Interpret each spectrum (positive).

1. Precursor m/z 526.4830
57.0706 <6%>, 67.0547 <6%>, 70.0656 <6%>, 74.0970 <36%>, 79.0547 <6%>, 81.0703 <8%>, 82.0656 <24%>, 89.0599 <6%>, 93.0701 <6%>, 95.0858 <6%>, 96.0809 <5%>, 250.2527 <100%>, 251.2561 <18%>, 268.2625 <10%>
Composition C32H64NO4+; not identified further. Estimated probability 1.00. RT = 545 s.
Annotated peaks: 250.2527: C17H32N+; 96.0809: C6H10N+; 95.0858: C7H11+; 93.0701: C7H9+; 82.0656: C5H8N+; 81.0703: C6H9+; 79.0547: C6H7+; 74.0970: C4H12N+; 70.0656: C4H8N+; 67.0547: C5H7+; 57.0706: C4H9+

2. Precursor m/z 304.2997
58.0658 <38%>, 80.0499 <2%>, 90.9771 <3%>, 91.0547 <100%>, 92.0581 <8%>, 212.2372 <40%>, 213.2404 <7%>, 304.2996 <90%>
Benzododecinium, CCCCCCCCCCCC[N+](C)(C)Cc1ccccc1 or a close isomer (C21H38N, [M]+). Class: Benzene and substituted derivatives. Estimated probability 0.96. RT = 546 s.
Annotated peaks: 304.2996: precursor; 212.2372: C14H30N+ (C7H8 lost); 91.0547: C7H7+; 58.0658: C3H8N+
Chance of each structure for C21H38N [M]+: Benzododecinium, CCCCCCCCCCCC[N+](C)(C)Cc1ccccc1 96%; other 4%

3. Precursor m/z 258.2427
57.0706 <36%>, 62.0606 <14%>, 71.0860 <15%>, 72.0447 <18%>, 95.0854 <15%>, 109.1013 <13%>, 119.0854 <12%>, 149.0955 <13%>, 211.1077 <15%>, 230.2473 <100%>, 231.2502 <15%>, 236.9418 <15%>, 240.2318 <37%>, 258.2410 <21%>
Composition C15H32NO2+; not identified further. Estimated probability 0.96. RT = 549 s.
Annotated peaks: 258.2410: precursor; 240.2318: C15H30NO+ (H2O lost); 230.2473: C14H32NO+ (CO lost); 119.0854: C9H11+; 109.1013: C8H13+; 95.0854: C7H11+; 72.0447: C3H6NO+; 71.0860: C5H11+; 62.0606: C2H8NO+; 57.0706: C4H9+

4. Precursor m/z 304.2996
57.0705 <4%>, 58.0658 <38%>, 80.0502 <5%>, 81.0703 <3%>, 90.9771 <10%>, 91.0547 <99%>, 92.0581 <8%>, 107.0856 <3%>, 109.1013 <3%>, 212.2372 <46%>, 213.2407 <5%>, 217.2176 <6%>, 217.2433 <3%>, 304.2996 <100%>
Benzododecinium, CCCCCCCCCCCC[N+](C)(C)Cc1ccccc1 or a close isomer (C21H38N, [M]+). Class: Benzene and substituted derivatives. Estimated probability 0.93. RT = 551 s.
Annotated peaks: 304.2996: precursor; 212.2372: C14H30N+ (C7H8 lost); 91.0547: C7H7+; 80.0502: C5H6N+; 58.0658: C3H8N+
Chance of each structure for C21H38N [M]+: Benzododecinium, CCCCCCCCCCCC[N+](C)(C)Cc1ccccc1 93%; other 7%

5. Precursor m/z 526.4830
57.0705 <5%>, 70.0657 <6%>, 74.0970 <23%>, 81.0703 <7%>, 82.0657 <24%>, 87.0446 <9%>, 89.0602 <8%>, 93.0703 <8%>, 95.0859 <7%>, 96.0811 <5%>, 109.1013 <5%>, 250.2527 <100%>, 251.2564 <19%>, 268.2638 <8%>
Composition C32H64NO4+; not identified further. Estimated probability 1.00. RT = 551 s.
Annotated peaks: 268.2638: C17H34NO+; 250.2527: C17H32N+; 109.1013: C8H13+; 96.0811: C6H10N+; 95.0859: C7H11+; 93.0703: C7H9+; 87.0446: C4H7O2+; 82.0657: C5H8N+; 81.0703: C6H9+; 74.0970: C4H12N+; 70.0657: C4H8N+; 57.0705: C4H9+

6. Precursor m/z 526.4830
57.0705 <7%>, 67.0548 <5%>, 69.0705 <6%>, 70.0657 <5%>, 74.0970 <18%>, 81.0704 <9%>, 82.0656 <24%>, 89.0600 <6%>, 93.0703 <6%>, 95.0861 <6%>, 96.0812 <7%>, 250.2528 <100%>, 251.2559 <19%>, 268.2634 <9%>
Composition C32H64NO4+; not identified further. Estimated probability 1.00. RT = 557 s.
Annotated peaks: 268.2634: C17H34NO+; 250.2528: C17H32N+; 96.0812: C6H10N+; 95.0861: C7H11+; 93.0703: C7H9+; 82.0656: C5H8N+; 81.0704: C6H9+; 74.0970: C4H12N+; 70.0657: C4H8N+; 69.0705: C5H9+; 67.0548: C5H7+; 57.0705: C4H9+

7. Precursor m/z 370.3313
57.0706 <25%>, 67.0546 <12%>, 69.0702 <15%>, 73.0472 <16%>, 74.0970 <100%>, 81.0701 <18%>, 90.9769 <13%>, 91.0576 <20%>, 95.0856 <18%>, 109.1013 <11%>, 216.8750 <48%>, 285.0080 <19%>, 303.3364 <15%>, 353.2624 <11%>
Composition C22H44NO3+; not identified further. Estimated probability 0.95. RT = 567 s.
Annotated peaks: 109.1013: C8H13+; 95.0856: C7H11+; 81.0701: C6H9+; 74.0970: C4H12N+; 69.0702: C5H9+; 67.0546: C5H7+; 57.0706: C4H9+

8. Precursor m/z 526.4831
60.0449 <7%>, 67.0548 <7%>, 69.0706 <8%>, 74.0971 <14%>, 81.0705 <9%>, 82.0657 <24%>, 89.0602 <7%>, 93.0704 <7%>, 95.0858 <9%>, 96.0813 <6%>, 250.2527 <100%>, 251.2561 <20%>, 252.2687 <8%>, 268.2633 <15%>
Composition C32H64NO4+; not identified further. Estimated probability 1.00. RT = 568 s.
Annotated peaks: 268.2633: C17H34NO+; 252.2687: C17H34N+; 250.2527: C17H32N+; 96.0813: C6H10N+; 95.0858: C7H11+; 93.0704: C7H9+; 82.0657: C5H8N+; 81.0705: C6H9+; 74.0971: C4H12N+; 69.0706: C5H9+; 67.0548: C5H7+; 60.0449: C2H6NO+

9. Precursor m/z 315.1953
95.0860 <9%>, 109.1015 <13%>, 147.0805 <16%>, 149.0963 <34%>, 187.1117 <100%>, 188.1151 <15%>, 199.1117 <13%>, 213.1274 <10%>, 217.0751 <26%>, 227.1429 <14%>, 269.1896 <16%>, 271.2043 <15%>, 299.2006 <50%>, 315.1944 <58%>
Composition C20H27O3+; not identified further. Class: Prenol lipids. Estimated probability 1.00. RT = 569 s.
Annotated peaks: 315.1944: precursor; 269.1896: C19H25O+ (CH2O2 lost); 227.1429: C16H19O+ (C4H8O2 lost); 213.1274: C15H17O+; 199.1117: C14H15O+; 187.1117: C13H15O+; 149.0963: C10H13O+; 147.0805: C10H11O+; 109.1015: C8H13+; 95.0860: C7H11+

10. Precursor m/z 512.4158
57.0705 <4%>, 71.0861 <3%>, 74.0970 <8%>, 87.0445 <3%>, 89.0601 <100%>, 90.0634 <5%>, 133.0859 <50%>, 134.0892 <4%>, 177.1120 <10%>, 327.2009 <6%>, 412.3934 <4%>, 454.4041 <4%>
Likely formula C26H54O8 ([M+NH4]+, ion C26H58NO8+). Class: Organooxygen compounds. Estimated probability 0.93. RT = 570 s.
Annotated peaks: 177.1120: C8H17O4+; 89.0601: C4H9O2+
Chance of each structure for C26H54O8 [M+NH4]+: Dodecylheptaglycol, CCCCCCCCCCCCOCCOCCOCCOCCOCCOCCOCCO 30%; CCCCCCCCCCC(C)OCCOCCOCCOCCOCCOCCOCCO (in silico) 5%; other 65%

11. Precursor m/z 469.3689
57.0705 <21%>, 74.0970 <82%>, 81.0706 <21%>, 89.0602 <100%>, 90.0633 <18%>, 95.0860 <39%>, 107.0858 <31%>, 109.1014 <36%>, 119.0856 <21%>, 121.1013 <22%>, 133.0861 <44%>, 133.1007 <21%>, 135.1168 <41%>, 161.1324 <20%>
Composition C31H49O3+; not identified further. Estimated probability 0.99. RT = 575 s.
Annotated peaks: 161.1324: C12H17+; 135.1168: C10H15+; 119.0856: C9H11+; 109.1014: C8H13+; 107.0858: C8H11+; 95.0860: C7H11+; 81.0706: C6H9+; 57.0705: C4H9+

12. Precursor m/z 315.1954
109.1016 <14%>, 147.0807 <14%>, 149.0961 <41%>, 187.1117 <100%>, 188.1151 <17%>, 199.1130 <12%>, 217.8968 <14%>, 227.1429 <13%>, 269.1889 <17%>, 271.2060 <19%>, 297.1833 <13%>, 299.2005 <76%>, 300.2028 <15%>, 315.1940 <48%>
Composition C20H27O3+; not identified further. Class: Prenol lipids. Estimated probability 1.00. RT = 576 s.
Annotated peaks: 315.1940: precursor; 271.2060: C19H27O+ (CO2 lost); 227.1429: C16H19O+ (C4H8O2 lost); 199.1130: C14H15O+; 187.1117: C13H15O+; 149.0961: C10H13O+; 147.0807: C10H11O+; 109.1016: C8H13+

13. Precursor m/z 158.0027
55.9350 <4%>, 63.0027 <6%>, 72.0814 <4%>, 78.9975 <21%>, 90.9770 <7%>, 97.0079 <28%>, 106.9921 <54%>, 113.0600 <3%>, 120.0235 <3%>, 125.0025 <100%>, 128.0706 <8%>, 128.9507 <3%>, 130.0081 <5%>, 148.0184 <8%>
No confident match or formula. RT = 580 s

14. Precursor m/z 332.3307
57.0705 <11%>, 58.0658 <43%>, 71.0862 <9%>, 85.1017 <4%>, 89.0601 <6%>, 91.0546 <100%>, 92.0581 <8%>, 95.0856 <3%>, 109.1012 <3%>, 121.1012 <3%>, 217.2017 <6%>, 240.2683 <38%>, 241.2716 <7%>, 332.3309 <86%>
Benzyl-dimethyl-tetradecylammonium, CCCCCCCCCCCCCC[N+](C)(C)Cc1ccccc1 or a close isomer (C23H42N, [M]+). Class: Benzene and substituted derivatives. Estimated probability 0.93. RT = 580 s.
Annotated peaks: 332.3309: precursor; 240.2683: C16H34N+ (C7H8 lost); 91.0546: C7H7+; 85.1017: C6H13+; 71.0862: C5H11+; 58.0658: C3H8N+; 57.0705: C4H9+
Chance of each structure for C23H42N [M]+: Benzyl-dimethyl-tetradecylammonium, CCCCCCCCCCCCCC[N+](C)(C)Cc1ccccc1 93%; other 7%

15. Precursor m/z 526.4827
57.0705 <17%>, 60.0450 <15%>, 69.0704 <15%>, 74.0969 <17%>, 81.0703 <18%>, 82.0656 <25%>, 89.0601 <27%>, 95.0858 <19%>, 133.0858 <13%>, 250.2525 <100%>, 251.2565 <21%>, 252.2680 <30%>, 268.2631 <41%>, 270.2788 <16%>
Composition C32H64NO4+; not identified further. Estimated probability 1.00. RT = 585 s.
Annotated peaks: 270.2788: C17H36NO+; 268.2631: C17H34NO+; 250.2525: C17H32N+; 95.0858: C7H11+; 82.0656: C5H8N+; 81.0703: C6H9+; 74.0969: C4H12N+; 69.0704: C5H9+; 60.0450: C2H6NO+; 57.0705: C4H9+

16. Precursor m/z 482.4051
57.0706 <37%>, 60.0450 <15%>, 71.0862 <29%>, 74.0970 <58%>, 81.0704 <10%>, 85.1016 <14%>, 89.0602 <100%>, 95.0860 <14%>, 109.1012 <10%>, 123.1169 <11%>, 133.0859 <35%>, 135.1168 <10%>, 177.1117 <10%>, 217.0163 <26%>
Composition C25H56NO7+; not identified further. Class: Organooxygen compounds. Estimated probability 0.95. RT = 586 s.
Annotated peaks: 135.1168: C10H15+; 123.1169: C9H15+; 109.1012: C8H13+; 95.0860: C7H11+; 85.1016: C6H13+; 81.0704: C6H9+; 71.0862: C5H11+; 57.0706: C4H9+

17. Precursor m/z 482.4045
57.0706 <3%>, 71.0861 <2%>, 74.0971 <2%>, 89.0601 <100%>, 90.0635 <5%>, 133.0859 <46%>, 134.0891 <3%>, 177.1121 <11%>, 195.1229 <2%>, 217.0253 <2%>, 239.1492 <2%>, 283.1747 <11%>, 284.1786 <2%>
Likely formula C25H52O7 ([M+NH4]+, ion C25H56NO7+). Class: Organooxygen compounds. Estimated probability 0.93. RT = 592 s.
Chance of each structure for C25H52O7 [M+NH4]+: CCCCCCCCCCCCCOCCOCCOCCOCCOCCOCCO 21%; CCCCCCCCCCCC(C)OCCOCCOCCOCCOCCOCCO (in silico) 12%; CC(C)CCCCCCCCCCOCCOCCOCCOCCOCCOCCO 3%; other 64%

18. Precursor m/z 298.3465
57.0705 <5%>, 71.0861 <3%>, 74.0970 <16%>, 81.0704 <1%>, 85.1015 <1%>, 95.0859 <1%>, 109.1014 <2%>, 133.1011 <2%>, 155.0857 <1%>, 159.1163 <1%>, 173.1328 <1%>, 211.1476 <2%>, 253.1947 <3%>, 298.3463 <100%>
Composition C20H44N+; not identified further. Class: Organonitrogen compounds. Estimated probability 1.00. RT = 592 s.
Annotated peaks: 298.3463: precursor; 85.1015: C6H13+; 74.0970: C4H12N+; 71.0861: C5H11+; 57.0705: C4H9+

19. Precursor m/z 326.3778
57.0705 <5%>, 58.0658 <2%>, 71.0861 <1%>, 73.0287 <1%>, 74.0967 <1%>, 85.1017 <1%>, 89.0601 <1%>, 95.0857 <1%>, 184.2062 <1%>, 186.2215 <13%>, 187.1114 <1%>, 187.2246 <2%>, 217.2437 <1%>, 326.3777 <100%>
Didecyl-dimethylammonium, CCCCCCCCCC[N+](C)(C)CCCCCCCCCC or a close isomer (C22H48N, [M]+). Class: Organonitrogen compounds. Estimated probability 0.94. RT = 593 s.
Annotated peaks: 326.3777: precursor; 186.2215: C12H28N+; 184.2062: C12H26N+; 85.1017: C6H13+; 74.0967: C4H12N+; 71.0861: C5H11+; 58.0658: C3H8N+; 57.0705: C4H9+
Chance of each structure for C22H48N [M]+: Didecyl-dimethylammonium, CCCCCCCCCC[N+](C)(C)CCCCCCCCCC 94%; other 6%

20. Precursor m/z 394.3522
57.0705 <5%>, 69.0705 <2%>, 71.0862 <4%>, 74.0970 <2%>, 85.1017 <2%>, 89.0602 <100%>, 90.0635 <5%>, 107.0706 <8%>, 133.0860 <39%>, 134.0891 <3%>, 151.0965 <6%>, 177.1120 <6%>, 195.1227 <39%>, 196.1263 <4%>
Likely formula C21H44O5 ([M+NH4]+, ion C21H48NO5+). Class: Organooxygen compounds. Estimated probability 0.98. RT = 594 s.
Annotated peaks: 195.1227: C8H19O5+; 151.0965: C6H15O4+; 107.0706: C4H11O3+; 71.0862: C5H11+; 57.0705: C4H9+
Chance of each structure for C21H44O5 [M+NH4]+: 2-[2-[2-(2-tridecoxyethoxy)ethoxy]ethoxy]ethanol, CCCCCCCCCCCCCOCCOCCOCCOCCO 13%; 2-[2-[2-(2-tridecan-7-yloxyethoxy)ethoxy]ethoxy]ethanol, CCCCCCC(CCCCCC)OCCOCCOCCOCCO 6%; CCCCCCCCCCCC(C)OCCOCCOCCOCCO (in silico) 4%; other 77%

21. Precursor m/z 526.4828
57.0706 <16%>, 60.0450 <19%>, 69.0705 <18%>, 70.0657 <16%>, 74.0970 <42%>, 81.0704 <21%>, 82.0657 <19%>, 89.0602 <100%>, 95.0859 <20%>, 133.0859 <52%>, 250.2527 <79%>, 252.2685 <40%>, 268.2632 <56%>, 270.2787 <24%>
Composition C32H64NO4+; not identified further. Estimated probability 1.00. RT = 596 s.
Annotated peaks: 270.2787: C17H36NO+; 268.2632: C17H34NO+; 252.2685: C17H34N+; 250.2527: C17H32N+; 95.0859: C7H11+; 82.0657: C5H8N+; 81.0704: C6H9+; 74.0970: C4H12N+; 70.0657: C4H8N+; 69.0705: C5H9+; 60.0450: C2H6NO+; 57.0706: C4H9+

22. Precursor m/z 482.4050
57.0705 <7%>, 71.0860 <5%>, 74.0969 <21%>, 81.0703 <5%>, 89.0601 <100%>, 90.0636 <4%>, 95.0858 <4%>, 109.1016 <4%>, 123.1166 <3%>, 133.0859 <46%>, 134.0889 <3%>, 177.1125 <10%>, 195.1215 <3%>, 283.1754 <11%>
Composition C25H56NO7+; not identified further. Class: Organooxygen compounds. Estimated probability 0.95. RT = 598 s.
Annotated peaks: 283.1754: C12H27O7+; 109.1016: C8H13+; 95.0858: C7H11+; 81.0703: C6H9+; 71.0860: C5H11+; 57.0705: C4H9+

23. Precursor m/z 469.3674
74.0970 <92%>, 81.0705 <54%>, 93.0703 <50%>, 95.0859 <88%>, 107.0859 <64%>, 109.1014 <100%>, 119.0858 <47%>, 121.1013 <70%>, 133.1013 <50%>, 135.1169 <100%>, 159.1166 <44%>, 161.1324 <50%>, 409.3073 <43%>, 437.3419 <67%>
Composition C31H49O3+; not identified further. Estimated probability 0.99. RT = 599 s.
Annotated peaks: 437.3419: C30H45O2+ (CH4O lost); 161.1324: C12H17+; 159.1166: C12H15+; 135.1169: C10H15+; 119.0858: C9H11+; 109.1014: C8H13+; 107.0859: C8H11+; 95.0859: C7H11+; 93.0703: C7H9+; 81.0705: C6H9+

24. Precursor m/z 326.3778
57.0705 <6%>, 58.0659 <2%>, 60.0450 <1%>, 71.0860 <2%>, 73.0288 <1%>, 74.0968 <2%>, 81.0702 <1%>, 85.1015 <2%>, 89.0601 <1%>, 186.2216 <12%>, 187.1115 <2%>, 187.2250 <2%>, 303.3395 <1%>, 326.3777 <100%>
Didecyl-dimethylammonium, CCCCCCCCCC[N+](C)(C)CCCCCCCCCC or a close isomer (C22H48N, [M]+). Class: Organonitrogen compounds. Estimated probability 0.91. RT = 599 s.
Annotated peaks: 326.3777: precursor; 186.2216: C12H28N+; 85.1015: C6H13+; 74.0968: C4H12N+; 71.0860: C5H11+; 58.0659: C3H8N+; 57.0705: C4H9+
Chance of each structure for C22H48N [M]+: Didecyl-dimethylammonium, CCCCCCCCCC[N+](C)(C)CCCCCCCCCC 91%; other 9%

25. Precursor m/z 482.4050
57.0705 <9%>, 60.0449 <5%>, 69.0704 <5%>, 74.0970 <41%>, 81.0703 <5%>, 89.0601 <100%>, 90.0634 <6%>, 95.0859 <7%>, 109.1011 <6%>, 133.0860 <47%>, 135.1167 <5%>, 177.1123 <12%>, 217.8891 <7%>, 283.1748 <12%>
Composition C25H56NO7+; not identified further. Class: Organooxygen compounds. Estimated probability 0.95. RT = 603 s.
Annotated peaks: 283.1748: C12H27O7+; 135.1167: C10H15+; 109.1011: C8H13+; 95.0859: C7H11+; 81.0703: C6H9+; 69.0704: C5H9+; 57.0705: C4H9+

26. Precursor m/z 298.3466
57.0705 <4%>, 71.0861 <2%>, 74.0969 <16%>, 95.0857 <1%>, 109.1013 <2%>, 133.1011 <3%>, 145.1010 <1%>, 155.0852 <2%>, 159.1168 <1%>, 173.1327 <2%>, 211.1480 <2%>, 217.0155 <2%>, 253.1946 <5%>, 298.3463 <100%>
Composition C20H44N+; not identified further. Class: Organonitrogen compounds. Estimated probability 0.96. RT = 604 s.
Annotated peaks: 298.3463: precursor; 74.0969: C4H12N+; 71.0861: C5H11+; 57.0705: C4H9+

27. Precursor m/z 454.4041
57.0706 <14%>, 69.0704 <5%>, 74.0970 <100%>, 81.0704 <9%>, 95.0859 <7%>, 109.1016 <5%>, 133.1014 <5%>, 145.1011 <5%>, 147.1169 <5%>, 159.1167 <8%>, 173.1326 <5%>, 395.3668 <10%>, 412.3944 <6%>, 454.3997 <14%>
Tentative composition C31H52NO+. Another ion of the same compound would help confirm this. Estimated probability 0.89. RT = 605 s.
Annotated peaks: 412.3944: C29H50N+ (C2H2O lost); 395.3668: C29H47+ (C2H5NO lost); 173.1326: C13H17+; 159.1167: C12H15+; 147.1169: C11H15+; 145.1011: C11H13+; 109.1016: C8H13+; 95.0859: C7H11+; 81.0704: C6H9+; 74.0970: C4H12N+; 69.0704: C5H9+; 57.0706: C4H9+

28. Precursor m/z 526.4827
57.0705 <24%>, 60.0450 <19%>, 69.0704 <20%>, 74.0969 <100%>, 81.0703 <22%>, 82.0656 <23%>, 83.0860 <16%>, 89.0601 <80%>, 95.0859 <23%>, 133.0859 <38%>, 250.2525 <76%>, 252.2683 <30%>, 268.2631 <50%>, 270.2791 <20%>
Composition C32H64NO4+; not identified further. Estimated probability 1.00. RT = 607 s.
Annotated peaks: 270.2791: C17H36NO+; 268.2631: C17H34NO+; 252.2683: C17H34N+; 250.2525: C17H32N+; 95.0859: C7H11+; 83.0860: C6H11+; 82.0656: C5H8N+; 81.0703: C6H9+; 74.0969: C4H12N+; 69.0704: C5H9+; 60.0450: C2H6NO+; 57.0705: C4H9+

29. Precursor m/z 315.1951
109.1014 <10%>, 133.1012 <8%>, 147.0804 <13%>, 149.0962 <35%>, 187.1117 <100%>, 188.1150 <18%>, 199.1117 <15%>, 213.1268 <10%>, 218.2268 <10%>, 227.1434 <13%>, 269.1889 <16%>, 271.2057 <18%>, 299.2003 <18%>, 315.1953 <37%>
Composition C20H27O3+; not identified further. Class: Prenol lipids. Estimated probability 1.00. RT = 607 s.
Annotated peaks: 315.1953: precursor; 271.2057: C19H27O+ (CO2 lost); 227.1434: C16H19O+ (C4H8O2 lost); 213.1268: C15H17O+; 199.1117: C14H15O+; 187.1117: C13H15O+; 149.0962: C10H13O+; 147.0804: C10H11O+; 109.1014: C8H13+

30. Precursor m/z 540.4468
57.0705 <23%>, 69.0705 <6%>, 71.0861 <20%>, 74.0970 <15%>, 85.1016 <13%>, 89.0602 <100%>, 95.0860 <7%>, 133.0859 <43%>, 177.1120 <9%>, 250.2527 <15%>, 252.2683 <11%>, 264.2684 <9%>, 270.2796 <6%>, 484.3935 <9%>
Likely formula C28H58O8 ([M+NH4]+, ion C28H62NO8+). Class: Organooxygen compounds. Estimated probability 0.93. RT = 610 s.
Annotated peaks: 270.2796: C17H36NO+; 264.2684: C18H34N+; 252.2683: C17H34N+; 250.2527: C17H32N+; 95.0860: C7H11+; 85.1016: C6H13+; 71.0861: C5H11+; 69.0705: C5H9+; 57.0705: C4H9+
Chance of each structure for C28H58O8 [M+NH4]+: CCCCCCCCCCCCCCOCCOCCOCCOCCOCCOCCOCCO 53%; other 47%

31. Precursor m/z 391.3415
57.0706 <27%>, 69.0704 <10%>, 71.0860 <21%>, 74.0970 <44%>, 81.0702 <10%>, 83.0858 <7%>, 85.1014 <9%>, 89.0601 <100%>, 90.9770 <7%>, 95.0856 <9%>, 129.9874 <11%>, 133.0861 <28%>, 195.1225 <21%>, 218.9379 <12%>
Likely formula C22H46O5 ([M+H]+, ion C22H47O5+). Class: Organooxygen compounds. Estimated probability 0.91. RT = 615 s.
Annotated peaks: 195.1225: C8H19O5+; 95.0856: C7H11+; 85.1014: C6H13+; 83.0858: C6H11+; 81.0702: C6H9+; 71.0860: C5H11+; 69.0704: C5H9+; 57.0706: C4H9+
Chance of each structure for C22H46O5 [M+H]+: 2-[2-[2-(2-tetradecoxyethoxy)ethoxy]ethoxy]ethanol, CCCCCCCCCCCCCCOCCOCCOCCOCCO 37%; other 63%

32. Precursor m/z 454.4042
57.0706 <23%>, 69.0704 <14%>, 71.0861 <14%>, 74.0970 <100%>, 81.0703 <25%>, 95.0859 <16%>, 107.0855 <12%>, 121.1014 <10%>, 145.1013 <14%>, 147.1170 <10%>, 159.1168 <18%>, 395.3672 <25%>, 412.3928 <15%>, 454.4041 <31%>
Composition C31H52NO+; not identified further. Another ion of the same compound would help confirm this. Estimated probability 0.91. RT = 617 s.
Annotated peaks: 454.4041: precursor; 395.3672: C29H47+ (C2H5NO lost); 159.1168: C12H15+; 147.1170: C11H15+; 145.1013: C11H13+; 107.0855: C8H11+; 95.0859: C7H11+; 81.0703: C6H9+; 74.0970: C4H12N+; 71.0861: C5H11+; 69.0704: C5H9+; 57.0706: C4H9+

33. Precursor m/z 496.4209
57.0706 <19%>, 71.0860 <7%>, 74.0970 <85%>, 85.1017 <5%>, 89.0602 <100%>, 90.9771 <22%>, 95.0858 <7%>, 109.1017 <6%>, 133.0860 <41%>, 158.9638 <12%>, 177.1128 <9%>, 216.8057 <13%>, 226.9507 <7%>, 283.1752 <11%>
Composition C26H58NO7+; not identified further. Estimated probability 0.96. RT = 625 s.
Annotated peaks: 283.1752: C12H27O7+; 109.1017: C8H13+; 95.0858: C7H11+; 85.1017: C6H13+; 71.0860: C5H11+; 57.0706: C4H9+

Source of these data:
Source given for the study: environmental samples
Acquired on: Q Exactive HF
Preparation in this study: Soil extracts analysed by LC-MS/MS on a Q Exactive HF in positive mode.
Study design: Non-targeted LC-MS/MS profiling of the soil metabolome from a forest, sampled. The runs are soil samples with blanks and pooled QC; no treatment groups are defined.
Material: forest soil
Method: positive mode LC-MS/MS, Q Exactive HF
Setting: forest
Dataset: Tuebingen Forest Soil Meta-Metabolome
MassIVE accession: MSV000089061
